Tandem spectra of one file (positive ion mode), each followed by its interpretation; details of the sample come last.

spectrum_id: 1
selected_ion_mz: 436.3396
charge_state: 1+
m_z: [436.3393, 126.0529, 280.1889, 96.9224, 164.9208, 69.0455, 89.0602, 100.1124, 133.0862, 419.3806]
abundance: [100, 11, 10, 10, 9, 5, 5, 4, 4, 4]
label: ["C24H47NNaO4+ precursor", "C4H9NNaO2+", "C14H27NNaO3+", null, null, null, null, "C6H14N+", null, null]
-> C24H47NNaO4+; most likely C24H47NO4 as [M+Na]+. No structure assigned. Class: Carboxylic acids and derivatives. Another ion of the same compound would help confirm this. RT 1904 s.

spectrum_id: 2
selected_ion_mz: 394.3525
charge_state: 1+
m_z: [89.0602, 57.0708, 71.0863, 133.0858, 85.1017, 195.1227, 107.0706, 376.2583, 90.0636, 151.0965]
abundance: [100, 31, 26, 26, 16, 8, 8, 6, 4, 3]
label: [null, "C4H9+", "C5H11+", null, "C6H13+", "C8H19O5+", "C4H11O3+", null, null, null]
-> C21H48NO5+; most likely C21H44O5 as [M+NH4]+. No structure assigned. Class: Organooxygen compounds. RT 1827 s.
Candidates for C21H44O5 [M+NH4]+, with the chance of each: 2-[2-[2-(2-tridecoxyethoxy)ethoxy]ethoxy]ethanol, CCCCCCCCCCCCCOCCOCCOCCOCCO 0.30 | 2-[2-[2-[2-(11-methyldodecoxy)ethoxy]ethoxy]ethoxy]ethanol, CC(C)CCCCCCCCCCOCCOCCOCCOCCO 0.05 | other 0.65

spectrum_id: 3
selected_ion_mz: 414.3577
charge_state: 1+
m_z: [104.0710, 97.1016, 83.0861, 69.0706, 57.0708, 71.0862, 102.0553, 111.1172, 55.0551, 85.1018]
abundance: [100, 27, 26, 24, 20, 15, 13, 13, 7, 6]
label: ["C4H10NO2+", "C7H13+", "C6H11+", "C5H9+", "C4H9+", "C5H11+", "C4H8NO2+", "C8H15+", "C4H7+", "C6H13+"]
-> Ion formula C24H48NO4+; adduct and structure open. Class: Carboxylic acids and derivatives. RT 1904 s.

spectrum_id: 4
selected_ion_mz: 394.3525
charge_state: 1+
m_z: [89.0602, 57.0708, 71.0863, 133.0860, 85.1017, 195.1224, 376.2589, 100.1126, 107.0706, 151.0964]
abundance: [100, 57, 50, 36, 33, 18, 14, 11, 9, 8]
label: [null, "C4H9+", "C5H11+", null, "C6H13+", "C8H19O5+", null, null, "C4H11O3+", "C6H15O4+"]
-> C21H48NO5+; most likely C21H44O5 as [M+NH4]+. No structure assigned. Class: Organooxygen compounds. RT 1750 s.
Candidates for C21H44O5 [M+NH4]+, with the chance of each: 2-[2-[2-(2-tridecoxyethoxy)ethoxy]ethoxy]ethanol, CCCCCCCCCCCCCOCCOCCOCCOCCO 0.30 | 2-[2-[2-[2-(11-methyldodecoxy)ethoxy]ethoxy]ethoxy]ethanol, CC(C)CCCCCCCCCCOCCOCCOCCOCCO 0.05 | other 0.65

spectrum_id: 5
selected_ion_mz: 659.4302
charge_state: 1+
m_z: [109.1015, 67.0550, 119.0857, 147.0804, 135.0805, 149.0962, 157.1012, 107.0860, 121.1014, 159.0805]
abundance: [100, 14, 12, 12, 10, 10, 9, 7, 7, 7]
label: ["C8H13+", "C5H7+", "C9H11+", "C10H11O+", "C9H11O+", "C10H13O+", "C12H13+", "C8H11+", "C9H13+", "C11H11O+"]
-> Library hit: Fucoxanthin; C42H58O6; [M+H]+; CC(=O)OC1CC(C)(C)C(=C=CC(C)=CC=CC(C)=CC=CC=C(C)C=CC=C(C)C(=O)CC23OC2(C)CC(O)CC3(C)C)C(C)(O)C1. RT 1914 s.

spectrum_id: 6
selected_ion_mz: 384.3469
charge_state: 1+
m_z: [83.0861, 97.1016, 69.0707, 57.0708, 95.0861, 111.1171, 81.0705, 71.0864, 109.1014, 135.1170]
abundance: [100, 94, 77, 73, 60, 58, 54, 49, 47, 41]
label: ["C6H11+", "C7H13+", "C5H9+", "C4H9+", "C7H11+", "C8H15+", "C6H9+", "C5H11+", "C8H13+", "C10H15+"]
-> C23H46NO3+; most likely C23H45NO3 as [M+H]+. No structure assigned. RT 2029 s.

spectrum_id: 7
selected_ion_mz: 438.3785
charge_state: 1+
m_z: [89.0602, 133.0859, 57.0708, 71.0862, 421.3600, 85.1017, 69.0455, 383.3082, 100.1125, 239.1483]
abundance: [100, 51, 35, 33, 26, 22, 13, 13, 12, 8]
label: [null, null, "C4H9+", "C5H11+", null, "C6H13+", null, null, null, "C10H23O6+"]
-> C23H52NO6+; most likely C23H48O6 as [M+NH4]+. No structure assigned. Class: Organooxygen compounds. RT 1758 s.
Candidates for C23H48O6 [M+NH4]+, with the chance of each: 2-[2-[2-[2-(2-tridecoxyethoxy)ethoxy]ethoxy]ethoxy]ethanol, CCCCCCCCCCCCCOCCOCCOCCOCCOCCO 0.30 | other 0.70

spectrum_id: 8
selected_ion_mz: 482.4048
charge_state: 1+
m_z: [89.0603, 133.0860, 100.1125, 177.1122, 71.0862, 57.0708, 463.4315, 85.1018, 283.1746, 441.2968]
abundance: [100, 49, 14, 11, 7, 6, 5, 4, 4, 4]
label: [null, null, null, null, "C5H11+", "C4H9+", null, null, null, null]
-> C25H56NO7+; most likely C25H52O7 as [M+NH4]+. No structure assigned. RT 1788 s.
Candidates for C25H52O7 [M+NH4]+, with the chance of each: CCCCCCCCCCCCCOCCOCCOCCOCCOCCOCCO 0.30 | CC(C)CCCCCCCCCCOCCOCCOCCOCCOCCOCCO 0.11 | other 0.59

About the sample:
Organism listed for the study: Water
Study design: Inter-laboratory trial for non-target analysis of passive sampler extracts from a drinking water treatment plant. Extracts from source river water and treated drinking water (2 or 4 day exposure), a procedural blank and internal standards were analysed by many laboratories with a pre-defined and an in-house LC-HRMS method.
Material: river water passive sampler extract
Method: in-house method, reversed-phase LC-HRMS
Keywords: Network
MassIVE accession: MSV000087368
